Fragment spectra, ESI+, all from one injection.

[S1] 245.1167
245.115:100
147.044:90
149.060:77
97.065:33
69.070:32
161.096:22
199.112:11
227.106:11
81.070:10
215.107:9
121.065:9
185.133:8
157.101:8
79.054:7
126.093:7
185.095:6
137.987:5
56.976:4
No annotation. Elutes at 203 s.

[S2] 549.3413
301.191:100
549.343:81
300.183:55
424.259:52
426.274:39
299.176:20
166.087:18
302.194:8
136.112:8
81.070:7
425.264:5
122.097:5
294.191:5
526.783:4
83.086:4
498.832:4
C32H45N4O4+; most likely C32H44N4O4 as [M+H]+. No structure assigned. Class: Tetrapyrroles and derivatives. Confidence 0.94. Elutes at 255 s.
Fragment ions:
  81.070 = C6H9+
  83.086 = C6H11+
  122.097 = C8H12N+
  136.112 = C9H14N+
  166.087 = C9H12NO2+
  299.176 = C18H23N2O2+
  300.183 = C18H24N2O2+•
  301.191 = C18H25N2O2+
  424.259 = C25H34N3O3+
  426.274 = C25H36N3O3+
  549.343 = C32H45N4O4+ (precursor)

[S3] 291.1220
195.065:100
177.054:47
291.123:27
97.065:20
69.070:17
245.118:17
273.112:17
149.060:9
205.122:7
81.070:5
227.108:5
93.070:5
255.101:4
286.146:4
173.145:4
C16H19O5+; most likely C16H18O5 as [M+H]+. No structure assigned. Confidence 0.80. Elutes at 283 s.
Fragment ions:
  69.070 = C5H9+
  81.070 = C6H9+
  93.070 = C7H9+
  97.065 = C6H9O+
  149.060 = C9H9O2+
  177.054 = C10H9O3+
  195.065 = C10H11O4+
  205.122 = C13H17O2+
  245.118 = C15H17O3+
  255.101 = C16H15O3+
  273.112 = C16H17O4+
  291.123 = C16H19O5+ (precursor)

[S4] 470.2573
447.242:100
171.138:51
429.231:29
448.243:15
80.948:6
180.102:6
No annotation. Elutes at 315 s.

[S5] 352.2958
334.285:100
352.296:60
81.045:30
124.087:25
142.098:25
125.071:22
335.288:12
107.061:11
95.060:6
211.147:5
C20H38N3O2+; most likely C20H37N3O2 as [M+H]+. No structure assigned. Class: Fatty Acyls. Confidence 0.99. Elutes at 317 s.
Fragment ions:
  81.045 = C4H5N2+
  95.060 = C5H7N2+
  107.061 = C6H7N2+
  124.087 = C6H10N3+
  125.071 = C6H9N2O+
  142.098 = C6H12N3O+
  334.285 = C20H36N3O+
  352.296 = C20H38N3O2+ (precursor)
Structure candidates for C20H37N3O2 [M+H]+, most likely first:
  CCCCCCCCCCCCCC(=O)NC(CO)Cc1cnc[nH]1 (in silico) 0.21
  other 0.79

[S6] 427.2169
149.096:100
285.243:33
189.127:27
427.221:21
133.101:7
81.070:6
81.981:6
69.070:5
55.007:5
Best formula C18H34O11 as [M+H]+; not identified further. Elutes at 332 s.
Fragment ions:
  69.070 = C5H9+
  81.070 = C6H9+
  133.101 = C10H13+
  149.096 = C10H13O+
  189.127 = C13H17O+
  427.221 = C18H35O11+ (precursor)

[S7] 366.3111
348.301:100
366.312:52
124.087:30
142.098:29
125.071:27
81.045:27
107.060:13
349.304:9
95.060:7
C21H40N3O2+; most likely C21H39N3O2 as [M+H]+. No structure assigned. Class: Fatty Acyls. Confidence 0.99. Elutes at 335 s.
Fragment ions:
  81.045 = C4H5N2+
  95.060 = C5H7N2+
  107.060 = C6H7N2+
  124.087 = C6H10N3+
  125.071 = C6H9N2O+
  142.098 = C6H12N3O+
  348.301 = C21H38N3O+
  366.312 = C21H40N3O2+ (precursor)
Structure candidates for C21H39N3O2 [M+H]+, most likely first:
  CCCCCCCCCCCCCCC(=O)NC(CO)Cc1cnc[nH]1 (in silico) 0.17
  other 0.83

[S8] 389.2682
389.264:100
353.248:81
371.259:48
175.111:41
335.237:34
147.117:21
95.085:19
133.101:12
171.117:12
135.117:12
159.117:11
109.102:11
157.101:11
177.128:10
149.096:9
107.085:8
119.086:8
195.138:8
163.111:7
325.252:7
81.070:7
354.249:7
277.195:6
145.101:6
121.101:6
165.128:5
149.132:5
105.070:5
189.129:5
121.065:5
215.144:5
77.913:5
Level 3: C24H36O4 | [M+H]+ | CC(CCC(=O)O)C1CCC2C3CC(=O)C4CC(=O)CCC4(C)C3CCC12C or isomer The spectrum does not separate it from CC(CCC(=O)O)C1CCC2C3C(=O)CC4CC(=O)CCC4(C)C3CCC12C. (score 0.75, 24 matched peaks). Elutes at 335 s.
Fragment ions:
  95.085 = C7H11+
  105.070 = C8H9+
  107.085 = C8H11+
  119.086 = C9H11+
  121.101 = C9H13+
  133.101 = C10H13+
  135.117 = C10H15+
  145.101 = C11H13+
  147.117 = C11H15+
  149.096 = C10H13O+
  149.132 = C11H17+
  157.101 = C12H13+
  159.117 = C12H15+
  163.111 = C11H15O+
  171.117 = C13H15+
  175.111 = C12H15O+
  177.128 = C12H17O+
  195.138 = C12H19O2+
  335.237 = C24H31O+
  353.248 = C24H33O2+
  371.259 = C24H35O3+
  389.264 = C24H37O4+ (precursor)

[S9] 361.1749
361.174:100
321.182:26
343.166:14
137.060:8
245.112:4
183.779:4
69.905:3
Level 4: C19H24N2O5 | [M+H]+. Elutes at 355 s.
Fragment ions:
  137.060 = C8H9O2+
  343.166 = C19H23N2O4+
  361.174 = C19H25N2O5+ (precursor)

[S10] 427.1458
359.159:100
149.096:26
No annotation. Elutes at 365 s.

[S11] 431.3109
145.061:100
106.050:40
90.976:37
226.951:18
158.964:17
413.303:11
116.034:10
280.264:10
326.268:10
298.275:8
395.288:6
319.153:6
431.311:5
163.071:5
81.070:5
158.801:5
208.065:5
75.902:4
C22H43N2O6+; most likely C22H42N2O6 as [M+H]+. No structure assigned. Class: Carboxylic acids and derivatives. Confidence 0.97. Elutes at 377 s.
Fragment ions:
  81.070 = C6H9+
  106.050 = C3H8NO3+
  116.034 = C4H6NO3+
  145.061 = C5H9N2O3+
  163.071 = C5H11N2O4+
  280.264 = C18H34NO+
  298.275 = C18H36NO2+
  326.268 = C19H36NO3+
  431.311 = C22H43N2O6+ (precursor)
Structure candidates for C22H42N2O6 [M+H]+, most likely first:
  N-3-hydroxy-13-methyl-hexadecanoyl glycyl-serine, CC(C)CCCCCCCCCCCC(O)CC(=O)NCC(=O)NC(CO)C(=O)O 0.30
  CCCCCCCCCCCCCCC(O)CC(=O)NCC(=O)NC(CO)C(=O)O (in silico) 0.03
  CCCC(C)CCCCCCCCCC(O)CC(=O)NCC(=O)NC(CO)C(=O)O 0.03
  other 0.64

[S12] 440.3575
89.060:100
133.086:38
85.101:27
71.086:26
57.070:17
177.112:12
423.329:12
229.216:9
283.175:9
C22H50NO7+; most likely C22H46O7 as [M+NH4]+. No structure assigned. Class: Organooxygen compounds. Confidence 0.95. Elutes at 378 s.
Fragment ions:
  57.070 = C4H9+
  71.086 = C5H11+
  85.101 = C6H13+
  89.060 = C4H9O2+
  133.086 = C6H13O3+
  177.112 = C8H17O4+
  229.216 = C14H29O2+
  283.175 = C12H27O7+
Structure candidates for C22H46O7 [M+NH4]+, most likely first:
  CCCCCCCCCCOCCOCCOCCOCCOCCOCCO 0.45
  CC(C)CCCCCCCOCCOCCOCCOCCOCCOCCO 0.06
  other 0.49

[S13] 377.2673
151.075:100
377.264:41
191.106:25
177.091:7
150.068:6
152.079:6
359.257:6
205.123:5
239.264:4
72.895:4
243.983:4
Ion formula C23H37O4+; adduct and structure open. Class: Benzopyrans. Confidence 0.96. Elutes at 409 s.
Fragment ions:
  151.075 = C9H11O2+
  177.091 = C11H13O2+
  191.106 = C12H15O2+
  205.123 = C13H17O2+
  359.257 = C23H35O3+
  377.264 = C23H37O4+ (precursor)

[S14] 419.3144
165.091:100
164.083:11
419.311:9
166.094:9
Ion formula probably C26H43O4+. Confidence 0.77. Elutes at 460 s.
Fragment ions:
  164.083 = C10H12O2+•
  165.091 = C10H13O2+
  419.311 = C26H43O4+ (precursor)

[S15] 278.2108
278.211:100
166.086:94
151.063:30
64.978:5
2-Ethylhexyl 4-(dimethylamino)benzoate, CCCCC(CC)COC(=O)c1ccc(N(C)C)cc1; C17H27NO2, [M+H]+. No standard was run. Confidence 0.95. Elutes at 466 s.
Fragment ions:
  151.063 = C8H9NO2+•
  166.086 = C9H12NO2+ (*OC(=O)c1ccc(N(C)C)cc1)
  278.211 = C17H28NO2+ (precursor)
Structure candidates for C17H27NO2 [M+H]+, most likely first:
  2-Ethylhexyl 4-(dimethylamino)benzoate, CCCCC(CC)COC(=O)c1ccc(N(C)C)cc1 0.95
  other 0.05

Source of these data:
Source: Rattus norvegicus
Mass spectrometer: Q Exactive
Preparation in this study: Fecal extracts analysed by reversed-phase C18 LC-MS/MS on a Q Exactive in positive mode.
Treatment: prebiotic diet
Material: feces
Setting: chronic disruption of rhythms
Project: ONR Primary - Rat - fecal
